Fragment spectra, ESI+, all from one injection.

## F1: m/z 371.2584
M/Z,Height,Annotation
83.0493,0.19,C5H7O+
93.0699,0.52,C7H9+
95.0855,0.23,C7H11+
105.0699,0.16,C8H9+
107.0857,0.30,C8H11+
109.1011,0.17,C8H13+
119.0853,0.31,C9H11+
121.1012,0.67,C9H13+
133.1012,0.19,C10H13+
135.0806,0.30,C9H11O+
135.1169,0.53,C10H15+
137.0961,0.34,C9H13O+
147.1168,0.15,C11H15+
149.0962,0.15,C10H13O+
159.1171,0.31,C12H15+
161.0965,0.17,C11H13O+
161.1326,0.40,C12H17+
171.1167,0.17,C13H15+
173.1328,0.20,C13H17+
175.1486,0.26,C13H19+
189.1274,0.15,C13H17O+
189.1637,0.85,C14H21+
199.1483,0.20,C15H19+
251.1786,0.15,C19H23+
325.2524,0.16,C23H33O+
335.2369,0.27,C24H31O+
353.2476,0.54,C24H33O2+
371.2584,1.00,precursor
Assignment: Ion formula C24H35O3+; adduct and structure open. tR 3.0 min.

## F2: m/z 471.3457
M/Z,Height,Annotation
81.0699,0.07,C6H9+
93.0700,0.05,C7H9+
107.0855,0.23,C8H11+
109.1013,0.36,C8H13+
119.0856,0.05,C9H11+
133.1013,0.08,C10H13+
135.1171,0.06,C10H15+
137.0966,0.07,C9H13O+
147.1170,0.04,C11H15+
149.0960,0.05,C10H13O+
161.1332,0.07,C12H17+
175.1118,0.05,C12H15O+
177.1274,0.24,C12H17O+
179.1430,0.26,C12H19O+
189.1630,0.04,C14H21+
199.1484,0.07,C15H19+
217.1589,0.39,C15H21O+
283.2072,0.05,
319.2269,1.00,C20H31O3+
335.2377,0.05,
453.3381,0.04,C30H45O3+
471.3445,0.04,precursor
Assignment: Ion formula C30H47O4+; adduct and structure open. tR 3.0 min.
Possible structures for C30H46O4 [M+H]+ (probability): enoxolone, CC1(C(=O)O)CCC2(C)CCC3(C)C(=CC(=O)C4C5(C)CCC(O)C(C)(C)C5CCC43C)C2C1 (0.07) | CC(C)=CC1CC(C)(O)C2C(CC3(C)C4CC=C5C(CCC(O)C5(C)C)C4(C)C(=O)CC23C)O1 (0.03) | other (0.90)

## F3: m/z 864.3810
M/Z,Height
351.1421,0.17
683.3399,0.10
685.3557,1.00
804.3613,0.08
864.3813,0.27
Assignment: Unknown. tR 3.0 min.

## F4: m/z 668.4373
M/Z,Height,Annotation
83.0492,0.13,C5H7O+
83.0857,0.24,C6H11+
95.0856,0.07,C7H11+
99.0804,0.12,C6H11O+
109.1012,0.19,C8H13+
135.1169,0.09,C10H15+
137.0961,0.07,C9H13O+
151.1117,0.11,C10H15O+
159.1178,0.08,C12H15+
161.0961,0.07,C11H13O+
161.1324,0.08,C12H17+
173.1326,0.24,C13H17+
175.1484,0.08,C13H19+
179.1071,0.08,C11H15O2+
179.1432,0.21,C12H19O+
183.1169,0.07,C14H15+
189.1638,0.07,C14H21+
217.1591,0.07,C15H21O+
219.1381,0.18,C14H19O2+
237.1458,0.19,
255.1741,0.09,C18H23O+
269.1909,0.08,C19H25O+
311.2354,0.09,
325.2525,0.13,C23H33O+
335.2366,0.25,C24H31O+
353.2479,1.00,C24H33O2+
371.2582,0.62,C24H35O3+
389.2688,0.68,C24H37O4+
Assignment: Likely formula C36H58O10 ([M+NH4]+, ion C36H62NO10+). Class: Steroids and steroid derivatives. tR 3.0 min.

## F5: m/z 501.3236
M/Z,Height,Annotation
81.0697,0.08,C6H9+
93.0699,0.10,C7H9+
95.0855,0.33,C7H11+
105.0697,0.09,C8H9+
107.0854,0.08,C8H11+
113.0961,1.00,C7H13O+
119.0857,0.10,C9H11+
123.0805,0.26,C8H11O+
133.1008,0.11,C10H13+
135.0806,0.09,C9H11O+
141.0908,0.10,C8H13O2+
145.1012,0.15,C11H13+
147.1171,0.42,C11H15+
149.0959,0.27,C10H13O+
157.1012,0.09,C12H13+
159.1178,0.10,C12H15+
163.1114,0.13,C11H15O+
167.1069,0.24,C10H15O2+
171.1166,0.11,C13H15+
175.1118,0.11,C12H15O+
185.1322,0.08,C14H17+
187.1114,0.08,C13H15O+
189.1272,0.34,C13H17O+
189.1476,0.14,
197.1333,0.08,C15H17+
241.1592,0.10,C17H21O+
465.3002,0.31,C30H41O4+
483.3070,0.45,
Assignment: Ion formula C30H45O6+; adduct and structure open. tR 3.1 min.
Possible structures (probability): Cucurbitacin R, CC(C)(O)CCC(=O)C(C)(O)C1C(O)CC2(C)C3CC=C4C(CC(O)C(=O)C4(C)C)C3(C)C(=O)CC12C as [M+H-H2O]+ (0.19) | CC1(C)CCC(=O)C(C)(C2C(O)CC3(C)C4CC=C5C(CC(=O)C(O)C5(C)C)C4(C)C(=O)CC23C)O1 as [M+H]+ (0.04) | C=C(C)CCC(=O)C(C)(O)C1C(O)CC2(C)C3CC=C4C(CC(O)C(=O)C4(C)C)C3(C)C(=O)CC12C as [M+H]+ (in silico) (0.03) | other (0.74)

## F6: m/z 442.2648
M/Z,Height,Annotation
85.0285,1.00,C4H5O2+
91.0390,0.05,C3H7O3+
97.0284,0.60,C5H5O2+
99.0441,0.04,C5H7O2+
109.0284,0.09,C6H5O2+
115.0389,0.32,C5H7O3+
127.0389,0.48,C6H7O3+
133.0495,0.33,C5H9O4+
145.0495,0.72,C6H9O4+
163.0601,0.16,C6H11O5+
223.0603,0.06,C11H11O5+
241.0708,0.09,C11H13O6+
259.0811,0.08,
Assignment: Neutral formula C19H36O10 ([M+NH4]+); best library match 2-octoxy-6-[[(2S,3R,4S,5R)-3,4,5-trihydroxyoxan-2-yl]oxymethyl]oxane-3,4,5-triol, SMILES OC1C(O)COC(OCC2OC(OCCCCCCCC)C(O)C(O)C2O)C1O. Stereochemistry is not determined. Class: Fatty Acyls. tR 3.1 min.

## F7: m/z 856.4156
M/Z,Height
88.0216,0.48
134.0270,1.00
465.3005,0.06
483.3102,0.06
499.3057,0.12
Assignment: No annotation. tR 3.1 min.

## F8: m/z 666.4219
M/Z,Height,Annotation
93.0700,0.21,C7H9+
95.0856,0.33,C7H11+
105.0698,0.24,C8H9+
107.0857,0.73,C8H11+
109.1013,0.24,C8H13+
119.0856,0.22,C9H11+
121.1012,0.25,C9H13+
123.0804,0.22,C8H11O+
131.0852,0.31,C10H11+
133.1012,0.25,C10H13+
135.0802,0.36,C9H11O+
147.1169,0.25,C11H15+
149.0960,0.99,C10H13O+
159.1172,0.23,C12H15+
161.1325,0.34,C12H17+
163.1126,0.25,C11H15O+
173.1325,1.00,C13H17+
175.1484,0.32,C13H19+
179.1431,0.38,C12H19O+
189.1642,0.39,C14H21+
215.1434,0.14,C15H19O+
217.1587,0.19,C15H21O+
251.1641,0.28,C15H23O3+
269.1901,0.23,C19H25O+
385.2740,0.13,C25H37O3+
403.2855,0.27,C25H39O4+
433.3128,0.47,
451.3204,0.37,
Assignment: Likely formula C36H56O10 ([M+NH4]+, ion C36H60NO10+). tR 3.1 min.

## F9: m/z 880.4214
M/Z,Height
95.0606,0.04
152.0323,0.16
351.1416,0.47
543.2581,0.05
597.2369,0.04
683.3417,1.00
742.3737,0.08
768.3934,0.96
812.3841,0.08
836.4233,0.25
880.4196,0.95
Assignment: Unknown. tR 3.1 min.

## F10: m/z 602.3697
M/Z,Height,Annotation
86.0600,0.02,C4H8NO+
95.0856,0.03,C7H11+
97.0650,0.05,C6H9O+
104.0707,0.02,C4H10NO2+
109.1010,0.03,C8H13+
111.0804,0.15,C7H11O+
123.0802,0.08,C8H11O+
133.1014,0.02,C10H13+
135.0804,0.02,C9H11O+
137.0962,0.07,C9H13O+
139.0754,0.05,C8H11O2+
147.1168,0.01,C11H15+
149.0966,0.01,C10H13O+
151.1118,0.03,C10H15O+
159.1168,0.03,C12H15+
165.0911,0.05,C10H13O2+
175.1121,0.01,C12H15O+
187.1119,0.03,C13H15O+
189.1274,0.03,C13H17O+
223.1485,0.02,C17H19+
315.1988,0.02,
369.2077,0.03,C23H29O4+
387.2173,0.02,C23H31O5+
439.2866,0.03,C31H37NO+•
481.2948,0.22,C30H41O5+
499.3048,0.03,C30H43O6+
584.3584,0.18,C34H50NO7+
602.3689,1.00,precursor
Assignment: Ion formula C34H52NO8+; adduct and structure open. tR 3.1 min.

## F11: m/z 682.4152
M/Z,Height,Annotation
83.0857,0.64,C6H11+
95.0855,0.10,C7H11+
99.0804,0.12,C6H11O+
107.0855,0.11,C8H11+
109.1012,0.33,C8H13+
121.1011,0.11,C9H13+
135.0804,0.12,C9H11O+
137.0961,0.17,C9H13O+
145.1011,0.19,C11H13+
147.1168,0.18,C11H15+
149.0961,0.11,C10H13O+
151.1118,0.17,C10H15O+
159.1168,0.10,C12H15+
171.1169,0.11,C13H15+
175.1117,0.10,C12H15O+
179.1067,0.14,C11H15O2+
187.1117,0.11,C13H15O+
189.1273,0.25,C13H17O+
223.1482,0.12,C17H19+
307.2050,0.28,C22H27O+
325.2161,0.49,C22H29O2+
339.2323,0.18,C23H31O2+
343.2270,0.37,C22H31O3+
349.2166,0.14,C24H29O2+
367.2269,0.56,C24H31O3+
385.2375,1.00,C24H33O4+
403.2480,0.39,C24H35O5+
467.3155,0.30,
Assignment: Likely formula C36H56O11 ([M+NH4]+, ion C36H60NO11+). Class: Steroids and steroid derivatives. tR 3.2 min.

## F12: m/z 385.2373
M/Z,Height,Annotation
95.0855,0.21,C7H11+
97.0649,0.21,C6H9O+
107.0856,0.25,C8H11+
135.0804,0.39,C9H11O+
137.0961,0.30,C9H13O+
145.1011,0.27,C11H13+
147.1168,0.64,C11H15+
157.1012,0.28,C12H13+
171.1171,0.24,C13H15+
175.1118,0.26,C12H15O+
181.1013,0.19,C14H13+
189.1273,0.44,C13H17O+
207.1169,0.20,C16H15+
209.1325,0.31,C16H17+
223.1483,0.62,C17H19+
247.1480,0.28,
249.1640,0.47,C19H21+
263.1798,0.21,C20H23+
265.1584,0.20,C19H21O+
289.1945,0.22,C22H25+
291.1740,0.46,C21H23O+
307.2053,0.57,C22H27O+
325.2162,0.95,C22H29O2+
341.2113,0.49,C22H29O3+
343.2269,0.63,C22H31O3+
349.2161,0.33,C24H29O2+
367.2267,0.87,C24H31O3+
385.2375,1.00,precursor
Assignment: Ion formula C24H33O4+; adduct and structure open. Class: Steroids and steroid derivatives. Possibly formed in the source. tR 3.2 min.

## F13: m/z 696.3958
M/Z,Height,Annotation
95.0492,0.21,C6H7O+
97.0649,0.15,C6H9O+
111.0804,0.59,C7H11O+
113.0597,0.29,C6H9O2+
123.0804,0.25,C8H11O+
135.0804,0.16,C9H11O+
137.0963,0.11,C9H13O+
139.0753,0.36,C8H11O2+
145.1012,0.15,C11H13+
147.1169,0.15,C11H15+
159.1169,0.13,C12H15+
161.0963,0.11,C11H13O+
165.0911,0.24,
171.1169,0.10,C13H15+
175.1119,0.12,C12H15O+
179.1068,0.13,
187.1119,0.14,C13H15O+
189.1274,0.25,C13H17O+
241.1588,0.18,C17H21O+
281.1898,0.11,
325.2156,0.10,
327.1954,0.11,
369.2050,0.20,C23H29O4+
387.2164,0.22,C23H31O5+
421.2739,0.10,
463.2841,0.29,
481.2949,1.00,
499.3054,0.86,C30H43O6+
Assignment: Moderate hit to arvenin III, CC(C)(O)C=CC(=O)C(C)(O)C1C(O)CC2(C)C3CC=C4C(CC(OC5OC(CO)C(O)C(O)C5O)C(=O)C4(C)C)C3(C)C(=O)CC12C; C36H54O12 as [M+NH4]+. The formula is firmer than the structure. tR 3.2 min.

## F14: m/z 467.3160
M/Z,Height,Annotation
81.0700,0.18,C6H9+
83.0492,0.08,C5H7O+
93.0699,0.09,C7H9+
95.0491,0.13,C6H7O+
95.0856,0.15,C7H11+
105.0698,0.11,C8H9+
107.0855,0.27,C8H11+
109.0648,0.18,C7H9O+
109.1012,1.00,C8H13+
119.0855,0.11,C9H11+
121.1012,0.16,C9H13+
123.1167,0.28,C9H15+
133.1010,0.16,C10H13+
145.1012,0.14,C11H13+
147.1168,0.27,C11H15+
149.0963,0.16,C10H13O+
151.1118,0.50,C10H15O+
157.1011,0.08,C12H13+
159.1169,0.19,C12H15+
161.1325,0.14,C12H17+
171.1168,0.12,C13H15+
173.1326,0.08,C13H17+
187.1117,0.10,C13H15O+
189.1273,0.25,C13H17O+
241.1582,0.09,C17H21O+
283.1690,0.08,C19H23O2+
449.3052,0.15,C30H41O3+
467.3156,0.46,precursor
Assignment: Ion formula C30H43O4+; adduct and structure open. Possibly formed in the source. tR 3.2 min.

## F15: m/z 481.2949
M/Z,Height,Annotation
83.0494,0.11,C5H7O+
93.0699,0.10,C7H9+
95.0492,0.54,C6H7O+
97.0647,0.18,C6H9O+
105.0699,0.09,C8H9+
107.0855,0.14,C8H11+
111.0804,0.13,C7H11O+
123.0805,0.31,C8H11O+
133.1009,0.09,C10H13+
135.0801,0.09,C9H11O+
137.0961,0.11,C9H13O+
139.0753,0.33,C8H11O2+
145.1014,0.16,C11H13+
147.1164,0.21,C11H15+
149.0965,0.10,C10H13O+
151.1117,0.10,C10H15O+
157.1018,0.11,C12H13+
159.1172,0.18,C12H15+
161.0964,0.12,C11H13O+
165.0914,0.17,C10H13O2+
171.1167,0.12,C13H15+
175.1117,0.10,C12H15O+
179.1066,0.15,C11H15O2+
187.1119,0.10,C13H15O+
189.1275,0.26,C13H17O+
421.2721,0.09,C28H37O3+
463.2856,0.19,C30H39O4+
481.2952,1.00,precursor
Assignment: Ion formula C30H41O5+; adduct and structure open. Class: Steroids and steroid derivatives. tR 3.2 min.

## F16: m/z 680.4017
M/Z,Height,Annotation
81.0701,0.42,C6H9+
105.0700,0.13,C8H9+
107.0856,0.15,C8H11+
123.0804,0.10,C8H11O+
135.1167,0.09,C10H15+
145.1012,0.18,C11H13+
147.0805,0.09,C10H11O+
147.1168,0.35,C11H15+
149.0959,0.18,C10H13O+
157.1014,0.09,C12H13+
159.1169,0.10,C12H15+
161.1324,0.10,C12H17+
171.1169,0.15,C13H15+
175.1118,0.12,C12H15O+
189.1273,0.60,C13H17O+
223.1484,0.09,C17H19+
283.2057,0.12,C20H27O+
307.2051,0.17,C22H27O+
325.2162,0.54,C22H29O2+
341.2105,0.09,C22H29O3+
343.2274,0.27,C22H31O3+
367.2273,0.28,C24H31O3+
385.2375,0.34,C24H33O4+
423.2891,0.18,C28H39O3+
439.2844,0.09,C28H39O4+
441.2998,0.16,C28H41O4+
465.3001,0.44,
483.3105,1.00,C30H43O5+
Assignment: Likely formula C36H54O11 ([M+NH4]+, ion C36H58NO11+). Class: Steroids and steroid derivatives. tR 3.2 min.

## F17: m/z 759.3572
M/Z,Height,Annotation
184.0723,0.03,
351.1416,0.36,C16H24NaO7+
379.8600,0.02,
507.9442,0.02,
554.2614,0.02,
604.5414,0.02,
683.3398,0.52,C36H52NaO11+
699.3411,0.04,C38H51O12+
759.3562,1.00,precursor
Assignment: Likely formula C38H56O14 ([M+Na]+, ion C38H56NaO14+). Class: Steroids and steroid derivatives. tR 3.3 min.
Possible structures for C38H56O14 [M+Na]+ (probability): CC(=O)OC(C)(C)C=CC(=O)C(C)(O)C1C(O)CC2(C)C3CC=C4C(CC(OC5OC(CO)C(O)C(O)C5O)C(=O)C4(C)C)C3(CO)C(=O)CC12C (0.06) | CC(C)(C=CC(=O)C(C)(O)C1C(O)CC2(C)C3CC=C4C(CC(OC5OC(CO)C(O)C(O)C5O)C(=O)C4(C)C)C3(C)C(=O)CC12C)OC(=O)CO (in silico) (0.04) | other (0.90)

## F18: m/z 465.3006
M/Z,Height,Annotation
81.0699,0.19,C6H9+
83.0858,0.10,C6H11+
95.0859,0.08,C7H11+
107.0854,0.24,C8H11+
109.1012,0.10,C8H13+
119.0858,0.19,C9H11+
121.1015,0.11,C9H13+
133.1008,0.08,C10H13+
135.0802,0.11,C9H11O+
145.1016,0.10,C11H13+
147.1168,0.31,C11H15+
149.0958,1.00,C10H13O+
157.1009,0.20,C12H13+
159.1169,0.25,C12H15+
163.1118,0.10,C11H15O+
173.1328,0.09,C13H17+
175.1125,0.07,C12H15O+
187.1127,0.21,C13H15O+
189.1268,0.12,C13H17O+
199.1126,0.07,C14H15O+
255.1741,0.07,C18H23O+
263.1792,0.08,C20H23+
283.1696,0.07,C19H23O2+
297.1853,0.09,C20H25O2+
405.2775,0.08,C28H37O2+
419.2939,0.07,C29H39O2+
447.2907,0.47,C30H39O3+
465.3018,0.60,precursor
Assignment: Ion formula C30H41O4+; adduct and structure open. Possibly formed in the source. tR 3.3 min.

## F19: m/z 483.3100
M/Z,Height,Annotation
93.0699,0.17,C7H9+
95.0492,0.71,C6H7O+
95.0856,0.16,C7H11+
97.0647,0.32,C6H9O+
105.0698,0.21,C8H9+
107.0855,0.21,C8H11+
109.1011,0.34,C8H13+
111.0804,0.18,C7H11O+
119.0856,0.15,C9H11+
121.1012,0.21,C9H13+
123.0805,0.27,C8H11O+
131.0854,0.16,C10H11+
133.1013,0.17,C10H13+
135.0804,0.17,C9H11O+
145.1010,0.30,C11H13+
147.1165,0.33,C11H15+
149.0959,0.16,C10H13O+
159.1170,0.34,C12H15+
161.0964,0.15,C11H13O+
171.1168,0.32,C13H15+
173.1327,0.22,C13H17+
175.1118,0.20,C12H15O+
177.1276,0.15,C12H17O+
187.1117,0.19,C13H15O+
189.1275,0.29,C13H17O+
447.2901,0.23,C30H39O3+
465.3018,0.38,C30H41O4+
483.3105,1.00,precursor
Assignment: Ion formula C30H43O5+; adduct and structure open. Possibly formed in the source. tR 3.4 min.

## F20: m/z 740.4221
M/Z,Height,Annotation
95.0492,0.25,C6H7O+
95.0857,0.07,C7H11+
97.0649,0.22,C6H9O+
105.0700,0.07,C8H9+
107.0856,0.15,C8H11+
109.1013,0.09,C8H13+
111.0803,0.16,C7H11O+
121.1014,0.07,C9H13+
123.0806,0.13,C8H11O+
137.0961,0.26,C9H13O+
139.0751,0.10,C8H11O2+
145.1012,0.07,C11H13+
147.1170,0.14,C11H15+
149.0962,0.13,C10H13O+
151.1120,0.11,C10H15O+
159.1172,0.13,C12H15+
161.0962,0.14,C11H13O+
171.1169,0.14,C13H15+
173.1327,0.08,C13H17+
175.1122,0.10,C12H15O+
177.1278,0.07,C12H17O+
189.1277,0.16,C13H17O+
309.2212,0.08,C22H29O+
327.2314,0.13,C22H31O2+
447.2891,0.23,
465.2997,0.47,
483.3104,1.00,C30H43O5+
501.3207,0.25,C30H45O6+
Assignment: Likely formula C38H58O13 ([M+NH4]+, ion C38H62NO13+). tR 3.4 min.
Possible structures for C38H58O13 [M+NH4]+ (probability): CC(=O)OC(C)(C)C=CC(=O)C(C)(O)C1C(O)CC2(C)C3CC=C4C(CC(OC5OC(CO)C(O)C(O)C5O)C(O)C4(C)C)C3(C)C(=O)CC12C (0.20) | other (0.80)

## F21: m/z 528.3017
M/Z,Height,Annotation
85.0285,0.11,C4H5O2+
89.0597,0.17,C4H9O2+
97.0285,0.11,C5H5O2+
111.1169,0.67,C8H15+
127.0395,0.05,C6H7O3+
129.1274,1.00,C8H17O+
145.0498,0.05,C6H9O4+
199.1691,0.18,C12H23O2+
217.1798,0.18,C12H25O3+
Assignment: Likely formula C23H42O12 ([M+NH4]+, ion C23H46NO12+). Class: Fatty Acyls. tR 3.4 min.

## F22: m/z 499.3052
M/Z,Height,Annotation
95.0494,0.56,C6H7O+
97.0648,0.53,C6H9O+
105.0700,0.14,C8H9+
107.0856,0.26,C8H11+
109.1012,0.25,C8H13+
111.0805,1.00,C7H11O+
119.0853,0.25,C9H11+
123.0803,0.22,C8H11O+
133.1011,0.14,C10H13+
135.0804,0.14,C9H11O+
139.0752,0.14,C8H11O2+
145.1008,0.25,C11H13+
147.1171,0.23,C11H15+
149.0960,0.13,C10H13O+
151.1124,0.12,C10H15O+
159.1169,0.36,C12H15+
161.0959,0.47,C11H13O+
161.1331,0.14,C12H17+
163.1123,0.12,C11H15O+
165.0911,0.13,C10H13O2+
183.1177,0.14,C14H15+
187.1116,0.12,C13H15O+
189.1272,0.37,C13H17O+
231.1015,0.24,C14H15O3+
369.2051,0.12,C23H29O4+
387.2168,0.12,C23H31O5+
463.2845,0.29,C30H39O4+
481.2937,0.53,C30H41O5+
Assignment: Ion formula C30H43O6+; adduct and structure open. Class: Steroids and steroid derivatives. tR 3.4 min.

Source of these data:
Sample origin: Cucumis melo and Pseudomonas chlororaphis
Instrument: Q Exactive
Preparation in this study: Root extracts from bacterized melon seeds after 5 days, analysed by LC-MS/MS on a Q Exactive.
Study design: Melon (Cucumis melo) seeds were inoculated with Bacillus and Pseudomonas strains and the roots sampled after 5 days to study promotion of seed germination. Wild-type, biosynthetic and biofilm mutant strains and a triple mutant were compared with uninoculated controls along root positions.
This injection: material: seed root; setting: root position: inicio; time: 5 days; treatment: Pseudomonas chlororaphis 1606
Dataset: Bacterized roots 3
